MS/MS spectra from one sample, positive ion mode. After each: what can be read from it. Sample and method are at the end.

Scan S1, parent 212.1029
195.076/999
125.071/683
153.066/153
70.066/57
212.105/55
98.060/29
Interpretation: Ion C9H14N3O3+, likely [M+H]+ of C9H13N3O3; structure open. Estimated probability 0.97. Elutes at 168 s.
Peaks:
  70.066 C4H8N+
  125.071 C6H9N2O+ (loss of C3H5NO2)
  153.066 C7H9N2O2+ (loss of C2H5NO)
  195.076 C9H11N2O3+ (loss of NH3)
  212.105 precursor
Structure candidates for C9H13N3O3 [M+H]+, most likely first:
  NC(=O)CC1NC(=O)C2CCCN2C1=O (in silico), p=0.12
  other, p=0.88

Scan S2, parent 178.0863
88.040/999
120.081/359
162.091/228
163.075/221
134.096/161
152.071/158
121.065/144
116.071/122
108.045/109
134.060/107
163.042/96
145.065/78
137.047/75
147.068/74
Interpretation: Composition C10H12NO2+; not identified further. Estimated probability 0.99. Elutes at 170 s.
Peaks:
  88.040 C3H6NO2+ (loss of C7H6)
  108.045 C6H6NO+ (loss of C4H6O)
  120.081 C8H10N+ (loss of C2H2O2)
  121.065 C8H9O+ (loss of C2H3NO)
  134.060 C8H8NO+ (loss of C2H4O)
  134.096 C9H12N+ (loss of CO2)
  152.071 C8H10NO2+ (loss of C2H2)

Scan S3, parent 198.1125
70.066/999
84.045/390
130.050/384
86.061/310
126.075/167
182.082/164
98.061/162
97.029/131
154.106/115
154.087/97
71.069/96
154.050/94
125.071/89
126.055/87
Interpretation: Composition C10H16NO3+; not identified further. Estimated probability 0.95. Elutes at 171 s.
Peaks:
  70.066 C4H8N+
  84.045 C4H6NO+
  86.061 C4H8NO+
  97.029 C5H5O2+
  98.061 C5H8NO+
  126.055 C6H8NO2+ (loss of C4H8O)
  130.050 C5H8NO3+ (loss of C5H8)
  154.050 C7H8NO3+ (loss of C3H8)
  154.087 C8H12NO2+ (loss of C2H4O)
  182.082 C9H12NO3+ (loss of CH4)

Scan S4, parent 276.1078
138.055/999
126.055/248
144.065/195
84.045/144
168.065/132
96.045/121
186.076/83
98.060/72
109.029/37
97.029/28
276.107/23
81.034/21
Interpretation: Composition C11H18NO7+; not identified further. Estimated probability 1.00. Elutes at 173 s.
Peaks:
  84.045 C4H6NO+
  96.045 C5H6NO+
  98.060 C5H8NO+
  126.055 C6H8NO2+
  138.055 C7H8NO2+
  144.065 C6H10NO3+
  168.065 C8H10NO3+
  186.076 C8H12NO4+ (loss of C3H6O3)
  276.107 precursor

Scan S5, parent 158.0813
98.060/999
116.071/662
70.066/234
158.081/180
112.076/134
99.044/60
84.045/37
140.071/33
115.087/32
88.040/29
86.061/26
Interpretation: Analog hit: N-acetyl-dl-glutamic acid | CC(=O)NC(CCC(=O)O)C(=O)O | [M+H]+ | delta -31.9898 | -O2. That gives C7H11NO3 ([M+H]+). Most simply two oxygens fewer, position undetermined. Treat the relationship as a lead only. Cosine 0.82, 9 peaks. Elutes at 178 s.
Peaks:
  70.066 C4H8N+ (loss of C3H4O3)
  84.045 C4H6NO+ (loss of C3H6O2)
  86.061 C4H8NO+ (loss of C3H4O2)
  88.040 C3H6NO2+ (loss of C4H6O)
  98.060 C5H8NO+ (loss of C2H4O2)
  112.076 C6H10NO+ (loss of CH2O2)
  116.071 C5H10NO2+ (loss of C2H2O)
  140.071 C7H10NO2+ (loss of H2O)
  158.081 precursor

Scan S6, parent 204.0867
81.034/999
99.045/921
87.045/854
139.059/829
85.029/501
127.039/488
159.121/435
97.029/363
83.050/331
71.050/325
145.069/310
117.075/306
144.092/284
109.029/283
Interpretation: Composition C8H14NO5+; not identified further. Possibly formed in the source. Estimated probability 0.98. Elutes at 180 s.
Peaks:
  71.050 C4H7O+
  81.034 C5H5O+
  83.050 C5H7O+
  85.029 C4H5O2+
  87.045 C4H7O2+
  97.029 C5H5O2+
  99.045 C5H7O2+
  109.029 C6H5O2+ (loss of C2H9NO3)
  127.039 C6H7O3+ (loss of C2H7NO2)

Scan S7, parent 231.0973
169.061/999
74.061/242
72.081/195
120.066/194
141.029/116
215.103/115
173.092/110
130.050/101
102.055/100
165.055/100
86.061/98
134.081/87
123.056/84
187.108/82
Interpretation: Ion C9H15N2O5+, likely [M+H]+ of C9H14N2O5; structure open. Estimated probability 0.91. Elutes at 180 s.
Peaks:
  72.081 C4H10N+
  74.061 C3H8NO+
  86.061 C4H8NO+
  102.055 C4H8NO2+
  120.066 C4H10NO3+
  123.056 C6H7N2O+
  130.050 C5H8NO3+
  134.081 C5H12NO3+ (loss of C4H3NO2)
  141.029 C5H5N2O3+ (loss of C4H10O2)
  169.061 C7H9N2O3+ (loss of C2H6O2)
  173.092 C7H13N2O3+ (loss of C2H2O2)
  187.108 C8H15N2O3+ (loss of CO2)
Structure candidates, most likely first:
  gamma-glutamylthreonine, CC(O)C(NC(=O)CCC(N)C(=O)O)C(=O)O as [M+H-H2O]+, p=0.08
  CC(O)C(NC(=O)C1CCC(=O)N1)C(=O)O as [M+H]+, p=0.05
  Glu-Thr, CC(O)C(NC(=O)C(N)CCC(=O)O)C(=O)O as [M+H-H2O]+, p=0.04
  CC(O)C1NC(=O)C2(O)C(O)CCN2C1=O as [M+H]+ (in silico), p=0.03
  other, p=0.80

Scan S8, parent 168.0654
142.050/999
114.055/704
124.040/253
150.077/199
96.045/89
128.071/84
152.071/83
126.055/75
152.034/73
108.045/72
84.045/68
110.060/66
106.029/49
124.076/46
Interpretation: Composition C8H10NO3+; not identified further. Estimated probability 0.99. Elutes at 180 s.
Peaks:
  84.045 C4H6NO+ (loss of C4H4O2)
  96.045 C5H6NO+ (loss of C3H4O2)
  106.029 C6H4NO+ (loss of C2H6O2)
  108.045 C6H6NO+ (loss of C2H4O2)
  110.060 C6H8NO+ (loss of C2H2O2)
  114.055 C5H8NO2+ (loss of C3H2O)
  124.040 C6H6NO2+ (loss of C2H4O)
  124.076 C7H10NO+ (loss of CO2)
  126.055 C6H8NO2+ (loss of C2H2O)
  142.050 C6H8NO3+ (loss of C2H2)
  152.034 C7H6NO3+ (loss of CH4)

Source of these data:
Species named by the depositors: Streptomyces
Mass spectrometer: Q Exactive
Study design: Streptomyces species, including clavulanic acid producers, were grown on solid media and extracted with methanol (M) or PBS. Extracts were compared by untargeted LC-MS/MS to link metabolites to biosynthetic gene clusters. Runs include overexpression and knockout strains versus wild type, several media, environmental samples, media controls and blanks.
Run details: extract: methanol; genotype: wild type
Dataset: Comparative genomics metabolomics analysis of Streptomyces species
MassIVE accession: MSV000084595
